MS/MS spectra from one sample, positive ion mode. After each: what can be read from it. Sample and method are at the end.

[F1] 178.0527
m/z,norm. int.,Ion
73.012,0.066,
73.029,0.159,C3H5O2+ loss of C3H7NOS
74.009,0.249,
74.025,0.620,C2H4NO2+ loss of C4H8OS
75.032,0.401,
88.041,0.590,C3H6NO2+ loss of C3H6OS
89.046,0.096,
90.001,0.043,C2H4NOS+ loss of C4H8O2
91.008,0.209,
92.017,0.058,C2H6NOS+ loss of C4H6O2
101.977,0.071,
120.011,0.182,C3H6NO2S+ loss of C3H6O
120.996,0.053,
137.014,1.000,
Annotation: C6H11NO3S, [M+H]+: 2-amino-3-prop-2-enylsulfinylpropanoic acid or an isomer (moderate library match). C=CCS(=O)CC(N)C(=O)O. It comes off at 0.3 min.

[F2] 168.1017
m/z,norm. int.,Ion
65.037,0.051,C5H5+ loss of C4H9NO2
91.055,1.000,C7H7+ benzyl/tropylium
92.058,0.097,
107.049,0.088,C7H7O+ hydroxybenzyl
108.057,0.067,
118.044,0.058,
119.049,0.356,C8H7O+ loss of CH7NO
120.051,0.057,
120.080,0.048,
135.044,0.063,
136.051,0.363,
137.057,0.046,
151.075,0.510,C9H11O2+ loss of NH3
152.079,0.091,
Annotation: [M+H]+, C9H13NO2, COc1cc(CCN)ccc1O, 3-methoxytyramine [level 2]. It comes off at 0.5 min.

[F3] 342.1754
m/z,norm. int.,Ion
85.029,0.112,C4H5O2+
97.029,0.172,C5H5O2+
99.082,0.152,C6H11O+
109.067,0.095,
117.091,1.000,C6H13O2+
118.096,0.089,
127.040,0.081,C6H7O3+
127.074,0.103,C7H11O2+
145.047,0.076,
163.035,0.047,
163.098,0.054,C7H15O4+ loss of C6H13NO5
177.007,0.047,
239.025,0.083,
280.068,0.078,
Annotation: Ion C13H28NO9+, likely [M+NH4]+ of C13H24O9; structure open. Class: Fatty Acyls. Estimated probability 0.94. It comes off at 1.2 min.

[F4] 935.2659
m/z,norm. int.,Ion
127.039,0.043,C6H7O3+
145.051,0.078,C6H9O4+
287.055,0.587,C15H11O6+
288.058,0.095,
449.017,0.023,
449.108,1.000,
450.112,0.195,
451.113,0.048,
491.111,0.022,
611.162,0.875,
612.165,0.314,
613.169,0.045,
773.218,0.027,
774.212,0.020,
Annotation: Ion C39H51O26+, likely [M+H]+ of C39H50O26; structure open. Class: Flavonoids. Estimated probability 0.95. It comes off at 2.3 min.
Structure candidates for C39H50O26 [M+H]+, most likely first: O=c1c(OC2OC(COC3OC(CO)C(O)C(O)C3O)C(O)C(O)C2O)c(-c2ccc(OC3OC(CO)C(O)C(O)C3O)cc2)oc2cc(OC3OC(CO)C(O)C(O)C3O)cc(O)c12, p=10%; O=c1c(OC2OC(CO)C(O)C(O)C2OC2OC(CO)C(O)C(O)C2O)c(-c2ccc(O)cc2)oc2cc(OC3OC(CO)C(O)C(O)C3OC3OC(CO)C(O)C(O)C3O)cc(O)c12, p=6%; not listed, p=84%

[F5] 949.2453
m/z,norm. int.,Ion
85.029,0.025,
127.039,0.026,
145.049,0.068,C6H9O4+
287.055,0.514,C15H11O6+
288.058,0.092,
449.108,0.401,
450.111,0.090,
463.086,0.339,
464.090,0.085,
465.091,0.023,
625.140,1.000,C27H29O17+
626.144,0.318,
627.146,0.066,
Annotation: Ion C39H49O27+, likely [M+H]+ of C39H48O27; structure open. Estimated probability 0.95. It comes off at 2.9 min.

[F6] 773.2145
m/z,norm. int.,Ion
145.049,0.022,
287.054,1.000,C15H11O6+
288.058,0.158,
289.059,0.024,
449.108,0.587,C21H21O11+
450.111,0.139,
451.113,0.027,
611.161,0.172,C27H31O16+ loss of C6H10O5
612.164,0.055,
Annotation: Ion formula C33H41O21+; adduct and structure open. Estimated probability 1.00. It comes off at 2.9 min.

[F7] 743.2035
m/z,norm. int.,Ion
287.054,1.000,C15H11O6+
288.059,0.185,
289.062,0.024,
449.108,0.908,
450.110,0.190,
451.115,0.034,
611.158,0.296,C27H31O16+ loss of C5H8O4
612.167,0.103,
613.174,0.027,
Annotation: Ion formula C32H39O20+; adduct and structure open. Estimated probability 1.00. It comes off at 2.9 min.

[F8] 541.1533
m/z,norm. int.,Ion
85.029,0.038,
145.048,0.033,
177.055,0.023,
185.042,0.023,
219.018,0.026,
237.029,0.047,
329.084,0.023,
347.094,1.000,
348.098,0.118,
349.099,0.031,
363.059,0.059,
381.069,0.060,C13H17O13+ loss of C9H13NaO
541.154,0.163,precursor
Annotation: Ion C22H30NaO14+, likely [M+Na]+ of C22H30O14; structure open. Estimated probability 0.96. It comes off at 3.0 min.

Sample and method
Source given for the study: food metagenome
Instrument: maXis
Run details: extract: ethanol-water (19:1); setting: solid material, frozen; material: Green_garlic_tops; method: C18 reverse phase UHPLC, ESI positive, Bruker maXis impact HD; food category: food_source_plant
Project: GFOP - Food - Beverage - Data set 1
